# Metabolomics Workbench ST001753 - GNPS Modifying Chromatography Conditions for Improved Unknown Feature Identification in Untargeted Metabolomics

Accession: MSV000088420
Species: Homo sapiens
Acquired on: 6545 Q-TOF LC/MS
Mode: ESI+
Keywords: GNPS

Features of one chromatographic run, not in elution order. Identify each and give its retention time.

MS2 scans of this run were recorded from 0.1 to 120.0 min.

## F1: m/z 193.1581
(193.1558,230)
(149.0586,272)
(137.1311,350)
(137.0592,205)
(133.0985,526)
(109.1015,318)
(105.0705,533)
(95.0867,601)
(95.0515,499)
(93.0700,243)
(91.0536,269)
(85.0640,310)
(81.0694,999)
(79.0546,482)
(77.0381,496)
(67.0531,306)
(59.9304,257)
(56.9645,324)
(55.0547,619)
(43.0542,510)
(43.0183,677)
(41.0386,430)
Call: Ion formula C13H21O+; adduct and structure open. It comes off at 33.9 min.
Candidates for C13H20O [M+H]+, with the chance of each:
  1-methyl-6-propan-2-yl-1,2,3,3a,5,7a-hexahydroinden-4-one, CC(C)C1=CC2C(C)CCC2C(=O)C1: 0.15
  Myrac aldehyde, CC(C)=CCCC1=CCC(C=O)CC1: 0.10
  2,4,7-Tridecatrienal, CCCCCC=CCC=CC=CC=O: 0.08
  none of these: 0.67
Fragment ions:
  109.1015 C8H13+ (loss of C5H8O)
  105.0705 C8H9+ (loss of C5H12O)
  93.0700 C7H9+ (loss of C6H12O)
  91.0536 C7H7+ (loss of C6H14O)
  85.0640 C5H9O+ (loss of C8H12)
  81.0694 C6H9+ (loss of C7H12O)
  79.0546 C6H7+ (loss of C7H14O)
  77.0381 C6H5+ (loss of C7H16O)
  55.0547 C4H7+ (loss of C9H14O)
  43.0542 C3H7+ (loss of C10H14O)
  43.0183 C2H3O+ (loss of C11H18)
  41.0386 C3H5+ (loss of C10H16O)

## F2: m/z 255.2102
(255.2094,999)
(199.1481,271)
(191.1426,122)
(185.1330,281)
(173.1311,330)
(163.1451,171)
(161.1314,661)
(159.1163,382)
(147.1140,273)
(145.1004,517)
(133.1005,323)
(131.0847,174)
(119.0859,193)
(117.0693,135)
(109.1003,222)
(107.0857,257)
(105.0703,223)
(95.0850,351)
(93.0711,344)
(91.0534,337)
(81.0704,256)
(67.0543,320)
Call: Ion formula C19H27+; adduct and structure open. Likely class: Steroids and steroid derivatives. It comes off at 35.1 min.
Candidates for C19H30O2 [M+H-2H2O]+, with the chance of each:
  CC12C=CCC1C1C(O)CC3CC(O)CCC3(C)C1CC2: 0.10
  none of these: 0.90
Fragment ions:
  255.2094 C19H27+ (precursor)
  199.1481 C15H19+ (loss of C4H8)
  185.1330 C14H17+ (loss of C5H10)
  173.1311 C13H17+ (loss of C6H10)
  161.1314 C12H17+ (loss of C7H10)
  159.1163 C12H15+ (loss of C7H12)
  145.1004 C11H13+ (loss of C8H14)
  133.1005 C10H13+ (loss of C9H14)
  131.0847 C10H11+ (loss of C9H16)
  119.0859 C9H11+ (loss of C10H16)
  117.0693 C9H9+ (loss of C10H18)
  109.1003 C8H13+ (loss of C11H14)
  107.0857 C8H11+ (loss of C11H16)
  105.0703 C8H9+ (loss of C11H18)
  95.0850 C7H11+ (loss of C12H16)
  91.0534 C7H7+ (loss of C12H20)
  81.0704 C6H9+ (loss of C13H18)
  67.0543 C5H7+ (loss of C14H20)

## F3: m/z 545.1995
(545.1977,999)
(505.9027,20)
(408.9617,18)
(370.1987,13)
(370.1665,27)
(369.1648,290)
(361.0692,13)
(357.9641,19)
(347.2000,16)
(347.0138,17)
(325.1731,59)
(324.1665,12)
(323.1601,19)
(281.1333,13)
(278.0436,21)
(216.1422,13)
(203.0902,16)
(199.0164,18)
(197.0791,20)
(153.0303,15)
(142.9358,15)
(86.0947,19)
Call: Ion formula C26H34NaO11+; adduct and structure open. It comes off at 33.2 min.
Fragment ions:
  545.1977 C26H34NaO11+ (precursor)
  369.1648 C20H26NaO5+ (loss of C6H8O6)
  347.2000 C24H27O2+ (loss of C2H7NaO9)
  323.1601 C19H24NaO3+
  203.0902 C9H15O5+
  153.0303 C9H6NaO+

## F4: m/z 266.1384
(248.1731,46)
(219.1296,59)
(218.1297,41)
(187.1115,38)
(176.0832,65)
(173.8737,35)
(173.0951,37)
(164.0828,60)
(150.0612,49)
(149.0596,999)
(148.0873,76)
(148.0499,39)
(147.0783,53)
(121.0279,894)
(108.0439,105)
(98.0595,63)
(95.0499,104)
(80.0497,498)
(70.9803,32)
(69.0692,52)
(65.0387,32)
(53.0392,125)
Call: Ion formula C14H20NO4+; adduct and structure open. It comes off at 35.1 min.
Fragment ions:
  149.0596 C9H9O2+ (loss of C5H11NO2)
  121.0279 C7H5O2+ (loss of C7H15NO2)
  108.0439 C6H6NO+ (loss of C8H14O3)
  98.0595 C5H8NO+ (loss of C9H12O3)
  95.0499 C6H7O+ (loss of C8H13NO3)
  80.0497 C5H6N+ (loss of C9H14O4)
  69.0692 C5H9+ (loss of C9H11NO4)
  53.0392 C4H5+

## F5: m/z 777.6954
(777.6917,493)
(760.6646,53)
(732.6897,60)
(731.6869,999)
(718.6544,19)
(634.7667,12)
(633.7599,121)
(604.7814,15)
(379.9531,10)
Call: Ion formula C47H94NaO6+; adduct and structure open. Likely class: Carboxylic acids and derivatives. It comes off at 34.3 min.
Fragment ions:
  777.6917 C47H94NaO6+ (precursor)
  731.6869 C46H92NaO4+ (loss of CH2O2)

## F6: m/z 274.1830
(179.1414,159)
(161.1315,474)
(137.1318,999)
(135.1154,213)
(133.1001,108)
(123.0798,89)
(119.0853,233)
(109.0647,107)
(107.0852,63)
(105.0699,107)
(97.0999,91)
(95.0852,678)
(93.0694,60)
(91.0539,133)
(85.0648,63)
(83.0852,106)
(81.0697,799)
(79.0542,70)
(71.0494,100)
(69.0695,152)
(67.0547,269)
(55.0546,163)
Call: Ion formula C14H28NO2S+; adduct and structure open. It comes off at 34.0 min.
Fragment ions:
  161.1315 C12H17+ (loss of C2H11NO2S)
  137.1318 C10H17+ (loss of C4H11NO2S)
  133.1001 C10H13+ (loss of C4H15NO2S)
  123.0798 C8H11O+ (loss of C6H17NOS)
  119.0853 C9H11+ (loss of C5H17NO2S)
  109.0647 C7H9O+ (loss of C7H19NOS)
  107.0852 C8H11+ (loss of C6H17NO2S)
  105.0699 C8H9+ (loss of C6H19NO2S)
  95.0852 C7H11+ (loss of C7H17NO2S)
  93.0694 C7H9+ (loss of C7H19NO2S)
  91.0539 C7H7+ (loss of C7H21NO2S)
  85.0648 C5H9O+ (loss of C9H19NOS)
  83.0852 C6H11+ (loss of C8H17NO2S)
  81.0697 C6H9+ (loss of C8H19NO2S)
  79.0542 C6H7+ (loss of C8H21NO2S)
  71.0494 C4H7O+
  69.0695 C5H9+
  67.0547 C5H7+
  55.0546 C4H7+

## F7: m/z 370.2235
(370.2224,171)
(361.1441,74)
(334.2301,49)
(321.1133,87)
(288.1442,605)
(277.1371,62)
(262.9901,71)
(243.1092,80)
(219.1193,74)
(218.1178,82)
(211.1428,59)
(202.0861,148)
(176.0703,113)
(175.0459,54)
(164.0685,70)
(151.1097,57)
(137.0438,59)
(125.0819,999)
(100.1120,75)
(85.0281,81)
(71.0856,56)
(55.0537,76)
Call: C20H27N5O2, [M+H]+: Cilostazol or an isomer (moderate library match). O=C1CCc2cc(OCCCCc3nnnn3C3CCCCC3)ccc2N1. (Organoheterocyclic compounds / Quinolines and derivatives). It comes off at 33.5 min.
Fragment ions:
  370.2224 C20H28N5O2+ (precursor)
  288.1442 C14H18N5O2+ (loss of C6H10)
  218.1178 C13H16NO2+ (loss of C7H12N4)
  202.0861 C12H12NO2+ (loss of C8H16N4)
  176.0703 C10H10NO2+ (loss of C10H18N4)
  125.0819 C5H9N4+
  55.0537 C4H7+

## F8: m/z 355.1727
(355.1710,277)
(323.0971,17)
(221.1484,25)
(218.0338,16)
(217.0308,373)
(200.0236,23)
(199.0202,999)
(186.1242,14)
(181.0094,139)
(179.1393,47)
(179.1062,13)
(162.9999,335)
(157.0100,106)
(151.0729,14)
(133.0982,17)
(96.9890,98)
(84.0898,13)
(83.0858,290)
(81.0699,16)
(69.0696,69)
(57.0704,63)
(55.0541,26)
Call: Ion C16H28NaO7+, likely [M+Na]+ of C16H28O7; structure open. Likely class: Organooxygen compounds. It comes off at 34.2 min.
Candidates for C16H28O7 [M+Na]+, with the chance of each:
  CC1CCC(C(C)C)C(OC2OC(C(=O)O)C(O)C(O)C2O)C1: 0.42
  none of these: 0.58
Fragment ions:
  355.1710 C16H28NaO7+ (precursor)
  217.0308 C6H10NaO7+ (loss of C10H18)
  199.0202 C6H8NaO6+ (loss of C10H20O)
  181.0094 C6H6NaO5+ (loss of C10H22O2)
  179.1393 C10H20NaO+ (loss of C6H8O6)
  157.0100 C4H6NaO5+ (loss of C12H22O2)
  96.9890 C2H2NaO3+
  83.0858 C6H11+
  69.0696 C5H9+
  57.0704 C4H9+

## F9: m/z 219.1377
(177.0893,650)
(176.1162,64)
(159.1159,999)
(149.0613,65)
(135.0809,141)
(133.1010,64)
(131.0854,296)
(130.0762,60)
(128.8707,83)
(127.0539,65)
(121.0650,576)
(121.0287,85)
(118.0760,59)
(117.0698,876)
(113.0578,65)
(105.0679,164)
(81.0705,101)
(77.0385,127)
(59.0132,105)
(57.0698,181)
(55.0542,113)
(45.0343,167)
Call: Ion formula C14H19O2+; adduct and structure open. It comes off at 33.3 min.
Fragment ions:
  159.1159 C12H15+ (loss of C2H4O2)
  135.0809 C9H11O+ (loss of C5H8O)
  133.1010 C10H13+ (loss of C4H6O2)
  131.0854 C10H11+ (loss of C4H8O2)
  121.0650 C8H9O+ (loss of C6H10O)
  121.0287 C7H5O2+ (loss of C7H14)
  117.0698 C9H9+ (loss of C5H10O2)
  81.0705 C6H9+ (loss of C8H10O2)
  77.0385 C6H5+ (loss of C8H14O2)
  59.0132 C2H3O2+ (loss of C12H16)
  57.0698 C4H9+ (loss of C10H10O2)
  55.0542 C4H7+ (loss of C10H12O2)
  45.0343 C2H5O+ (loss of C12H14O)

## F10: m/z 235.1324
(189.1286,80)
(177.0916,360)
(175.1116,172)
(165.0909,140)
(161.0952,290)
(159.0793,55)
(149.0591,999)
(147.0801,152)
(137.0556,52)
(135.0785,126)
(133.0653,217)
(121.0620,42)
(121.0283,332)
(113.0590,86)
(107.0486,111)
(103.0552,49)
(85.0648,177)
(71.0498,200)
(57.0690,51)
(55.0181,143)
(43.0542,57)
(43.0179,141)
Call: Ion C14H19O3+, likely [M+H]+ of C14H18O3; structure open. Likely class: Organooxygen compounds. It comes off at 32.2 min.
Candidates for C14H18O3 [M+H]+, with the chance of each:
  1-(4-ethoxyphenyl)hexane-1,5-dione, CCOc1ccc(C(=O)CCCC(C)=O)cc1: 0.47
  none of these: 0.53
Fragment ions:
  177.0916 C11H13O2+ (loss of C3H6O)
  175.1116 C12H15O+ (loss of C2H4O2)
  165.0909 C10H13O2+ (loss of C4H6O)
  161.0952 C11H13O+ (loss of C3H6O2)
  159.0793 C11H11O+ (loss of C3H8O2)
  149.0591 C9H9O2+ (loss of C5H10O)
  147.0801 C10H11O+ (loss of C4H8O2)
  133.0653 C9H9O+ (loss of C5H10O2)
  121.0283 C7H5O2+ (loss of C7H14O)
  113.0590 C6H9O2+ (loss of C8H10O)
  107.0486 C7H7O+ (loss of C7H12O2)
  85.0648 C5H9O+ (loss of C9H10O2)
  71.0498 C4H7O+ (loss of C10H12O2)
  57.0690 C4H9+ (loss of C10H10O3)
  55.0181 C3H3O+ (loss of C11H16O2)
  43.0542 C3H7+ (loss of C11H12O3)
  43.0179 C2H3O+ (loss of C12H16O2)

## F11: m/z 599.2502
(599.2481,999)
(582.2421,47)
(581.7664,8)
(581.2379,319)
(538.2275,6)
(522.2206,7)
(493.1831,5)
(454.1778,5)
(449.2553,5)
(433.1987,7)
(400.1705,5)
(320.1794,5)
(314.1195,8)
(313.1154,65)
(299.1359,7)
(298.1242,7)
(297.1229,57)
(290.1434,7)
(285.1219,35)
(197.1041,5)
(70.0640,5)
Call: Ion C33H35N4O7+, likely [M+H]+ of C33H34N4O7; structure open. Likely class: Tetrapyrroles and derivatives. It comes off at 34.3 min.
Fragment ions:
  599.2481 C33H35N4O7+ (precursor)
  581.2379 C33H33N4O6+ (loss of H2O)
  313.1154 C14H19NO7+•
  297.1229 C17H17N2O3+
  285.1219 C16H17N2O3+

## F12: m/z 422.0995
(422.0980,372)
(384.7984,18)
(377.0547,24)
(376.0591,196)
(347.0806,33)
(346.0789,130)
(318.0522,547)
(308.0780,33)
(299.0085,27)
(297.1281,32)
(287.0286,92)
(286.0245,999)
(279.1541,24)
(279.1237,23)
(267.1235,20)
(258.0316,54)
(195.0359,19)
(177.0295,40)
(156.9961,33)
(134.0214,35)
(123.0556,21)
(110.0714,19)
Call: Best structure, with high confidence: O-Des[2-aminoethyl]-O-carboxymethyl dehydroamlodipine, CCOC(=O)c1c(COCC(=O)O)nc(C)c(C(=O)OC)c1-c1ccccc1Cl (C20H20ClNO7, [M+H]+). Likely class: Benzene and substituted derivatives. It comes off at 33.3 min.
Candidates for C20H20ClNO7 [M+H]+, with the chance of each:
  O-Des[2-aminoethyl]-O-carboxymethyl dehydroamlodipine, CCOC(=O)c1c(COCC(=O)O)nc(C)c(C(=O)OC)c1-c1ccccc1Cl: 0.91
  none of these: 0.09
Fragment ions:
  422.0980 C20H21ClNO7+ (precursor)
  376.0591 C18H15ClNO6+ (loss of C2H6O)
  318.0522 C16H13ClNO4+ (loss of C4H8O3)
  286.0245 C12H11ClO6+•
  258.0316 C14H9ClNO2+ (loss of C6H12O5)

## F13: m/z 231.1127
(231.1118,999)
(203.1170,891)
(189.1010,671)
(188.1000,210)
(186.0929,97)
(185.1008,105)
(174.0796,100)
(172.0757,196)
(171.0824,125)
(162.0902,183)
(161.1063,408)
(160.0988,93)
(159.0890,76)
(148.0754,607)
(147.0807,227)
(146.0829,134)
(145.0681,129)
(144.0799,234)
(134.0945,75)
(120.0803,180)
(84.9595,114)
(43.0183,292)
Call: Ion formula C13H15N2O2+; adduct and structure open. It comes off at 34.3 min.
Fragment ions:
  231.1118 C13H15N2O2+ (precursor)
  203.1170 C12H15N2O+ (loss of CO)
  189.1010 C11H13N2O+ (loss of C2H2O)
  172.0757 C11H10NO+ (loss of C2H5NO)
  162.0902 C10H12NO+ (loss of C3H3NO)
  161.1063 C10H13N2+ (loss of C3H2O2)
  160.0988 C10H12N2+•
  148.0754 C9H10NO+ (loss of C4H5NO)
  147.0807 C10H11O+ (loss of C3H4N2O)
  146.0829 C9H10N2+•
  144.0799 C10H10N+ (loss of C3H5NO2)
  120.0803 C8H10N+ (loss of C5H5NO2)
  43.0183 C2H3O+ (loss of C11H12N2O)

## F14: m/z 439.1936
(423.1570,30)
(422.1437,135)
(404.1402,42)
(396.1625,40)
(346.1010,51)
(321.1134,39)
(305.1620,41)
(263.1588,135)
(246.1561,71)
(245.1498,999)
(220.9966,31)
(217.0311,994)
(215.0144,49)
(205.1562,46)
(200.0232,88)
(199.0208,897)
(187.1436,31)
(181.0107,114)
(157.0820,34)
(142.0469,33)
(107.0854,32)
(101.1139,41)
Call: Ion C20H32NaO9+, likely [M+Na]+ of C20H32O9; structure open. It comes off at 32.9 min.
Fragment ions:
  245.1498 C14H22NaO2+ (loss of C6H10O7)
  217.0311 C6H10NaO7+
  205.1562 C12H22NaO+
  199.0208 C6H8NaO6+
  181.0107 C6H6NaO5+

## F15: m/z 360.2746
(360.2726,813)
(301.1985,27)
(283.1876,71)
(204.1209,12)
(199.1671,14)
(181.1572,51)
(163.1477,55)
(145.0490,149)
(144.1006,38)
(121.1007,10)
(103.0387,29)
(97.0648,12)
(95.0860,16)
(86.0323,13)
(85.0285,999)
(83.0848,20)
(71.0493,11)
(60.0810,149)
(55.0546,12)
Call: Lipid: CAR 12:0;O (C19H37NO5, [M+H]+). It comes off at 33.7 min.
Fragment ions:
  360.2726 C19H38NO5+ (precursor)
  163.1477 C12H19+ (loss of C7H19NO5)
  145.0490 C6H9O4+
  85.0285 C4H5O2+
  60.0810 C3H10N+

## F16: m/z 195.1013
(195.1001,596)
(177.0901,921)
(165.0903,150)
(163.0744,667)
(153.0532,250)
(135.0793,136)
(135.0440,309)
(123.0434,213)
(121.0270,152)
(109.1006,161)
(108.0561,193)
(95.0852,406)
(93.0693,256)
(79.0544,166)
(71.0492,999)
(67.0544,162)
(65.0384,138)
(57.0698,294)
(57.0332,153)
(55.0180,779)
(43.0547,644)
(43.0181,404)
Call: Ion formula C11H15O3+; adduct and structure open. It comes off at 32.5 min.
Fragment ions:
  195.1001 C11H15O3+ (precursor)
  177.0901 C11H13O2+ (loss of H2O)
  165.0903 C10H13O2+ (loss of CH2O)
  163.0744 C10H11O2+ (loss of CH4O)
  135.0793 C9H11O+ (loss of C2H4O2)
  135.0440 C8H7O2+ (loss of C3H8O)
  123.0434 C7H7O2+ (loss of C4H8O)
  109.1006 C8H13+ (loss of C3H2O3)
  108.0561 C7H8O+•
  95.0852 C7H11+ (loss of C4H4O3)
  93.0693 C7H9+ (loss of C4H6O3)
  79.0544 C6H7+ (loss of C5H8O3)
  71.0492 C4H7O+ (loss of C7H8O2)
  67.0544 C5H7+ (loss of C6H8O3)
  65.0384 C5H5+ (loss of C6H10O3)
  57.0698 C4H9+ (loss of C7H6O3)
  57.0332 C3H5O+ (loss of C8H10O2)
  55.0180 C3H3O+ (loss of C8H12O2)
  43.0547 C3H7+ (loss of C8H8O3)
  43.0181 C2H3O+ (loss of C9H12O2)

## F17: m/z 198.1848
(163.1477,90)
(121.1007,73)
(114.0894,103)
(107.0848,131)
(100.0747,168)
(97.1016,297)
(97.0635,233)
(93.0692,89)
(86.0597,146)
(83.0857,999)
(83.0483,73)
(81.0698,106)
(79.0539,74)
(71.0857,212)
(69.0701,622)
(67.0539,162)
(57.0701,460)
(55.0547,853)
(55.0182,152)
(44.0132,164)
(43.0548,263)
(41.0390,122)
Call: Ion formula C12H24NO+; adduct and structure open. It comes off at 33.2 min.
Candidates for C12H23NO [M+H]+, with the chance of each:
  Azacyclotridecan-2-one, O=C1CCCCCCCCCCCN1: 0.37
  none of these: 0.63
Fragment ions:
  163.1477 C12H19+ (loss of H2O + NH3)
  121.1007 C9H13+ (loss of C3H11NO)
  107.0848 C8H11+ (loss of C4H13NO)
  100.0747 C5H10NO+ (loss of C7H14)
  97.1016 C7H13+ (loss of C5H11NO)
  93.0692 C7H9+ (loss of C5H15NO)
  86.0597 C4H8NO+ (loss of C8H16)
  83.0857 C6H11+ (loss of C6H13NO)
  83.0483 C5H7O+ (loss of C7H17N)
  81.0698 C6H9+ (loss of C6H15NO)
  79.0539 C6H7+ (loss of C6H17NO)
  71.0857 C5H11+ (loss of C7H13NO)
  69.0701 C5H9+ (loss of C7H15NO)
  67.0539 C5H7+ (loss of C7H17NO)
  57.0701 C4H9+ (loss of C8H15NO)
  55.0547 C4H7+ (loss of C8H17NO)
  55.0182 C3H3O+ (loss of C9H21N)
  44.0132 CH2NO+ (loss of C11H22)
  43.0548 C3H7+ (loss of C9H17NO)
  41.0390 C3H5+ (loss of C9H19NO)

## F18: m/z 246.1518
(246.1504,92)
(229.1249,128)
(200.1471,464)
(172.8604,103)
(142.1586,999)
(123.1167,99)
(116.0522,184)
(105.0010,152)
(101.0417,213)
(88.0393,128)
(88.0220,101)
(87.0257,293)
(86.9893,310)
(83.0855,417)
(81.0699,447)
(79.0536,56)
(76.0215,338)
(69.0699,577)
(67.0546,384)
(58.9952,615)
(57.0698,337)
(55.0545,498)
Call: Ion formula C12H24NO2S+; adduct and structure open. Likely class: Carboxylic acids and derivatives. It comes off at 34.8 min.
Fragment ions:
  246.1504 C12H24NO2S+ (precursor)
  229.1249 C12H21O2S+ (loss of NH3)
  200.1471 C11H22NS+ (loss of CH2O2)
  142.1586 C9H20N+ (loss of C3H4O2S)
  123.1167 C9H15+ (loss of C3H9NO2S)
  116.0522 C5H10NS+ (loss of C7H14O2)
  105.0010 C3H5O2S+ (loss of C9H19N)
  101.0417 C5H9S+ (loss of C7H15NO2)
  88.0393 C3H6NO2+ (loss of C9H18S)
  88.0220 C3H6NS+ (loss of C9H18O2)
  87.0257 C4H7S+ (loss of C8H17NO2)
  86.9893 C3H3OS+ (loss of C9H21NO)
  83.0855 C6H11+ (loss of C6H13NO2S)
  81.0699 C6H9+ (loss of C6H15NO2S)
  79.0536 C6H7+ (loss of C6H17NO2S)
  76.0215 C2H6NS+ (loss of C10H18O2)
  69.0699 C5H9+ (loss of C7H15NO2S)
  67.0546 C5H7+ (loss of C7H17NO2S)
  58.9952 C2H3S+ (loss of C10H21NO2)
  57.0698 C4H9+ (loss of C8H15NO2S)
  55.0545 C4H7+ (loss of C8H17NO2S)

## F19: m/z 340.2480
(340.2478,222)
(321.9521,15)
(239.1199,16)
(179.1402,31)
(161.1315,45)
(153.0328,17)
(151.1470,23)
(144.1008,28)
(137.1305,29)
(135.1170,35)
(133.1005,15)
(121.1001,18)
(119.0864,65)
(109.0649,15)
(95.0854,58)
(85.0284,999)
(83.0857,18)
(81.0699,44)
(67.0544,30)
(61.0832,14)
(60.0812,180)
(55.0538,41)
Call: acylcarnitine; CAR 12:2; C19H33NO4; [M+H]+. It comes off at 32.0 min.
Fragment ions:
  340.2478 C19H34NO4+ (precursor)
  161.1315 C12H17+ (loss of C7H17NO4)
  95.0854 C7H11+
  85.0284 C4H5O2+
  81.0699 C6H9+
  60.0812 C3H10N+
  55.0538 C4H7+

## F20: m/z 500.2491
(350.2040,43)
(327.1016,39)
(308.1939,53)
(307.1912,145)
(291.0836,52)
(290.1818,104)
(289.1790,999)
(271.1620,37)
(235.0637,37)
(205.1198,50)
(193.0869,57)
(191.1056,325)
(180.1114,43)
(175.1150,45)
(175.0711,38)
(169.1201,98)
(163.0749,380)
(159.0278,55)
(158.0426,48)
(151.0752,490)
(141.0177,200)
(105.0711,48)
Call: Ion C24H38NO10+, likely [M+NH4]+ of C24H34O10; structure open. It comes off at 33.7 min.
Fragment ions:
  307.1912 C18H27O4+ (loss of C6H11NO6)
  289.1790 C18H25O3+
  191.1056 C12H15O2+
  163.0749 C10H11O2+
  159.0278 C6H7O5+
  151.0752 C9H11O2+
  141.0177 C6H5O4+

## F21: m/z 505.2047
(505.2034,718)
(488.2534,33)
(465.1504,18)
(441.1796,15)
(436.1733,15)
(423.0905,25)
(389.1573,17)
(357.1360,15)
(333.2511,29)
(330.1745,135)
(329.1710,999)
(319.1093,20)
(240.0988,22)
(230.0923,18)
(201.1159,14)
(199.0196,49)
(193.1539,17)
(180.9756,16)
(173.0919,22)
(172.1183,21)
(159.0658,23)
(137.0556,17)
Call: Ion C24H34NaO10+, likely [M+Na]+ of C24H34O10; structure open. This ion alone may not settle the call. It comes off at 33.7 min.
Fragment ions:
  505.2034 C24H34NaO10+ (precursor)
  329.1710 C18H26NaO4+ (loss of C6H8O6)

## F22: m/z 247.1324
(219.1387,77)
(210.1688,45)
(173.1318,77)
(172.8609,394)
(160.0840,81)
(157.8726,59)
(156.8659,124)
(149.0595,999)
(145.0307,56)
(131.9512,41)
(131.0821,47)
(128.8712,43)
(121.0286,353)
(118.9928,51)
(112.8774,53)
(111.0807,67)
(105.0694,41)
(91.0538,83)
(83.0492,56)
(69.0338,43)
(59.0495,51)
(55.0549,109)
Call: Ion formula C15H19O3+; adduct and structure open. It comes off at 34.0 min.
Fragment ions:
  173.1318 C13H17+ (loss of C2H2O3)
  149.0595 C9H9O2+ (loss of C6H10O)
  121.0286 C7H5O2+ (loss of C8H14O)
  111.0807 C7H11O+ (loss of C8H8O2)
  105.0694 C8H9+ (loss of C7H10O3)
  91.0538 C7H7+ (loss of C8H12O3)
  83.0492 C5H7O+ (loss of C10H12O2)
  69.0338 C4H5O+ (loss of C11H14O2)
  59.0495 C3H7O+ (loss of C12H12O2)
  55.0549 C4H7+ (loss of C11H12O3)

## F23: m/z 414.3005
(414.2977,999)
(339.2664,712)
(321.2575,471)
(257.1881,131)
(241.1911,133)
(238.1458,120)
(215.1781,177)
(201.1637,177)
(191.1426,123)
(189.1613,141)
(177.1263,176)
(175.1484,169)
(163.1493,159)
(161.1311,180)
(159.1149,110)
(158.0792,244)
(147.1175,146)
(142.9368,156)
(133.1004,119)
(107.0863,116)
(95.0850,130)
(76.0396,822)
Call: Ion formula C26H40NO3+; adduct and structure open. Likely class: Steroids and steroid derivatives. It comes off at 33.1 min.
Fragment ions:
  414.2977 C26H40NO3+ (precursor)
  339.2664 C24H35O+ (loss of C2H5NO2)
  321.2575 C24H33+ (loss of C2H7NO3)
  215.1781 C16H23+ (loss of C10H17NO3)
  201.1637 C15H21+
  191.1426 C13H19O+
  177.1263 C12H17O+
  175.1484 C13H19+
  133.1004 C10H13+
  95.0850 C7H11+
  76.0396 C2H6NO2+

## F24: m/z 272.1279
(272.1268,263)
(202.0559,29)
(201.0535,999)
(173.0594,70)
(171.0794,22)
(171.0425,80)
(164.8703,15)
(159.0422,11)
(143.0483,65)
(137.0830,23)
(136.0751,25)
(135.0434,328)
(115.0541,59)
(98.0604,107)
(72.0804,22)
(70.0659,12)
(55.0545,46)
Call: C16H17NO3, seen as [M+H]+. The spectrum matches Piperyline, O=C(C=CC=Cc1ccc2c(c1)OCO2)N1CCCC1 (MSI level 2). Compound class: Benzodioxoles. It comes off at 34.3 min.
Fragment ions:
  272.1268 C16H18NO3+ (precursor)
  201.0535 C12H9O3+ (loss of C4H9N)
  173.0594 C11H9O2+ (loss of C5H9NO)
  143.0483 C10H7O+ (loss of C6H11NO2)
  136.0751 C8H10NO+ (loss of C8H8O2)
  135.0434 C8H7O2+ (loss of C8H11NO)
  115.0541 C9H7+ (loss of C7H11NO3)
  98.0604 C5H8NO+ (loss of C11H10O2)
